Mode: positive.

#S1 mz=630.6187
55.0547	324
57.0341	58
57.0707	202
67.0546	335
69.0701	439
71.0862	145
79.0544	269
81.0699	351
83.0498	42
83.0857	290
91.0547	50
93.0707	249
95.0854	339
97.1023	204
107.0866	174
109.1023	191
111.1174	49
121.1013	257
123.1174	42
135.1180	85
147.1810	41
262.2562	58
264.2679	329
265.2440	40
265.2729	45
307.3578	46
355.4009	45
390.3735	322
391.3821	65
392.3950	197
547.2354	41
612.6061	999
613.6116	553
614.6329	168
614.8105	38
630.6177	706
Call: Fragments are those of a ceramide. Mass fits Cer 18:1;O2/24:1, C42H81NO3, as [M+H-H2O]+. Retention 5.9 min.
Peak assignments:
55.0547 C4H7+
57.0341 C3H5O+
57.0707 C4H9+
67.0546 C5H7+
69.0701 C5H9+
71.0862 C5H11+
79.0544 C6H7+
81.0699 C6H9+
83.0498 C5H7O+
83.0857 C6H11+
91.0547 C7H7+
93.0707 C7H9+
95.0854 C7H11+
107.0866 C8H11+
109.1023 C8H13+
111.1174 C8H15+
121.1013 C9H13+
123.1174 C9H15+
264.2679 C18H34N+
390.3735 C26H48NO+
612.6061 C42H78NO+ loss of H2O
613.6116 C42H79NO+•
630.6177 precursor

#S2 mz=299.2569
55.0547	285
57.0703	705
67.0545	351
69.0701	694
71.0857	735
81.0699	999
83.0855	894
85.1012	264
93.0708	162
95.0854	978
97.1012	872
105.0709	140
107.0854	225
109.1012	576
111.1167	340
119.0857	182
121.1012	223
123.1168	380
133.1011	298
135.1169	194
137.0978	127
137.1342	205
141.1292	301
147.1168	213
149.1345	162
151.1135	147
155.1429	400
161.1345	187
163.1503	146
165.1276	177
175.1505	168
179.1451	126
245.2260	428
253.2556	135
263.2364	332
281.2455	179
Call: The ion is C18H35O3+. Class: Fatty Acyls. Retention 5.9 min.
Peak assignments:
55.0547 C4H7+
57.0703 C4H9+
67.0545 C5H7+
69.0701 C5H9+
71.0857 C5H11+
81.0699 C6H9+
83.0855 C6H11+
85.1012 C6H13+
93.0708 C7H9+
95.0854 C7H11+
97.1012 C7H13+
105.0709 C8H9+
107.0854 C8H11+
109.1012 C8H13+
111.1167 C8H15+
119.0857 C9H11+
121.1012 C9H13+
123.1168 C9H15+
133.1011 C10H13+
135.1169 C10H15+
147.1168 C11H15+
155.1429 C10H19O+
245.2260 C18H29+ loss of 3 H2O
263.2364 C18H31O+ loss of 2 H2O

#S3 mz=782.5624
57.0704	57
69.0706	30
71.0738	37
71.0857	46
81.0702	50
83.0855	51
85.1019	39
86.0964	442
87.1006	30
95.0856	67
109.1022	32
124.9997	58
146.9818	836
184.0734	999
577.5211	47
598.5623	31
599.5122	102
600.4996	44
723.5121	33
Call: The ion is C42H82NNaO8P+. Retention 5.9 min.
Peak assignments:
57.0704 C4H9+
71.0857 C5H11+
81.0702 C6H9+
83.0855 C6H11+
86.0964 C5H12N+
95.0856 C7H11+
146.9818 C2H5NaO4P+
577.5211 C37H69O4+

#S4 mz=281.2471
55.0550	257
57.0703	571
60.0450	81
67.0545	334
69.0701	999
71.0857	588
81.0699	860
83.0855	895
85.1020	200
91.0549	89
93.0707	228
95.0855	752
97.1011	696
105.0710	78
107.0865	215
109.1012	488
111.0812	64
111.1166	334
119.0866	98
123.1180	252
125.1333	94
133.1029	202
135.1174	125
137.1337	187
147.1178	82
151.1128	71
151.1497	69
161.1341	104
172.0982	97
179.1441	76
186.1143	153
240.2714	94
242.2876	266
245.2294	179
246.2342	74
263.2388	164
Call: The ion is C18H33O2+. Class: Fatty Acyls. Retention 6.0 min.
Peak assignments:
55.0550 C4H7+
57.0703 C4H9+
67.0545 C5H7+
69.0701 C5H9+
71.0857 C5H11+
81.0699 C6H9+
83.0855 C6H11+
85.1020 C6H13+
91.0549 C7H7+
93.0707 C7H9+
95.0855 C7H11+
97.1011 C7H13+
107.0865 C8H11+
109.1012 C8H13+
111.0812 C7H11O+
111.1166 C8H15+
119.0866 C9H11+
125.1333 C9H17+
135.1174 C10H15+
147.1178 C11H15+
151.1128 C10H15O+
179.1441 C12H19O+

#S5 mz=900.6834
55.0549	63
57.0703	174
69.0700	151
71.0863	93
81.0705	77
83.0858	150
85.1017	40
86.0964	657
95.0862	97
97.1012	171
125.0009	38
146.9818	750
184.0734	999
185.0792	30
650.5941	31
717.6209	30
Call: The ion is C52H96NNaO7P+. Another ion of the same compound would help confirm this. Retention 6.0 min.
Peak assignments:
55.0549 C4H7+
57.0703 C4H9+
69.0700 C5H9+
71.0863 C5H11+
81.0705 C6H9+
83.0858 C6H11+
85.1017 C6H13+
86.0964 C5H12N+
95.0862 C7H11+
97.1012 C7H13+
146.9818 C2H5NaO4P+

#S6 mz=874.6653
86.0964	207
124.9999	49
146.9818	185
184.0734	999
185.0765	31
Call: Likely formula C52H92NO7P ([M+H]+, ion C52H93NO7P+). Class: Glycerophospholipids. Retention 6.0 min.
Peak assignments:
86.0964 C5H12N+
124.9999 C2H6O4P+
184.0734 C5H15NO4P+

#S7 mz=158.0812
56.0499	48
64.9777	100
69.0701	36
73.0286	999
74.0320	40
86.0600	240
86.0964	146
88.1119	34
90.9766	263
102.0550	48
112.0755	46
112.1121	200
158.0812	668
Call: The ion is C7H12NO3+. Retention 6.1 min.
Peak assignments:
56.0499 C3H6N+
73.0286 C3H5O2+ loss of C4H7NO
86.0600 C4H8NO+ loss of C3H4O2
86.0964 C5H12N+ loss of C2O3
102.0550 C4H8NO2+ loss of C3H4O
112.0755 C6H10NO+ loss of CH2O2
158.0812 precursor

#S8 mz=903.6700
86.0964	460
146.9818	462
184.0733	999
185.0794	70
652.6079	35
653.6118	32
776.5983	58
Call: Unknown. Retention 6.1 min.

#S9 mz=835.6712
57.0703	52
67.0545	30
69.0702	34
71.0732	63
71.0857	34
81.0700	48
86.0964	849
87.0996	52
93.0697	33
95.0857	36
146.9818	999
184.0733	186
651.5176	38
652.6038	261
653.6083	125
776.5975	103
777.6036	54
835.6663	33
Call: Likely formula C47H93N2O6P ([M+Na]+, ion C47H93N2NaO6P+). Class: Sphingolipids. Retention 6.1 min.
Peak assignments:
57.0703 C4H9+
81.0700 C6H9+
86.0964 C5H12N+
146.9818 C2H5NaO4P+
776.5975 C44H84NNaO6P+ loss of C3H9N
835.6663 precursor

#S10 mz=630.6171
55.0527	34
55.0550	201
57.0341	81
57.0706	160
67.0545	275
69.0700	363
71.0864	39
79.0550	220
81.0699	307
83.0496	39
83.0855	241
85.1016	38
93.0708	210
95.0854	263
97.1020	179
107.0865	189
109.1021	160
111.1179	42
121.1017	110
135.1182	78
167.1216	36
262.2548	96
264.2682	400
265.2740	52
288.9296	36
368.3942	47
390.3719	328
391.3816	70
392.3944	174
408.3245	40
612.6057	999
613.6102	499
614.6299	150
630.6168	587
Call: Fragments are those of a ceramide. Mass fits Cer 18:1;O2/24:1, C42H81NO3, as [M+H-H2O]+. Retention 6.3 min.
Peak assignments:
55.0550 C4H7+
57.0341 C3H5O+
57.0706 C4H9+
67.0545 C5H7+
69.0700 C5H9+
79.0550 C6H7+
81.0699 C6H9+
83.0855 C6H11+
93.0708 C7H9+
95.0854 C7H11+
97.1020 C7H13+
107.0865 C8H11+
109.1021 C8H13+
111.1179 C8H15+
121.1017 C9H13+
264.2682 C18H34N+
390.3719 C26H48NO+
612.6057 C42H78NO+ loss of H2O
630.6168 precursor

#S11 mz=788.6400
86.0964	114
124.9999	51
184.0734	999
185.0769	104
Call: No annotation. Retention 6.3 min.

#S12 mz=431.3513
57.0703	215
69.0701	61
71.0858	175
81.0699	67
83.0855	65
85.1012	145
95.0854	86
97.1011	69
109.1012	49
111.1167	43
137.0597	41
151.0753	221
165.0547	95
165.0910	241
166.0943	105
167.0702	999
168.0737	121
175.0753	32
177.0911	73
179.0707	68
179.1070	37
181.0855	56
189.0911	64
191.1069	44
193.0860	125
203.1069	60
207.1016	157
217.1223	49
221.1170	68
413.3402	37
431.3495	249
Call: The ion is C28H47O3+. Class: Prenol lipids. Retention 6.4 min.
Peak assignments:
57.0703 C4H9+
69.0701 C5H9+
71.0858 C5H11+
81.0699 C6H9+
83.0855 C6H11+
85.1012 C6H13+
95.0854 C7H11+
97.1011 C7H13+
109.1012 C8H13+
111.1167 C8H15+
137.0597 C8H9O2+
151.0753 C9H11O2+
165.0547 C9H9O3+
165.0910 C10H13O2+
167.0702 C9H11O3+
177.0911 C11H13O2+
179.0707 C10H11O3+
181.0855 C10H13O3+
189.0911 C12H13O2+
191.1069 C12H15O2+
193.0860 C11H13O3+
203.1069 C13H15O2+
207.1016 C12H15O3+
217.1223 C14H17O2+
221.1170 C13H17O3+
431.3495 precursor

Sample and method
Species: Homo sapiens
Acquired on: Q Exactive
Preparation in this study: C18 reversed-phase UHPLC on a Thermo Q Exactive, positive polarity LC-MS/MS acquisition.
This injection: material: blood plasma; method: C18 RP-UHPLC, positive mode, Q Exactive
Title: ONR HumanStudy
Tags: Sleep
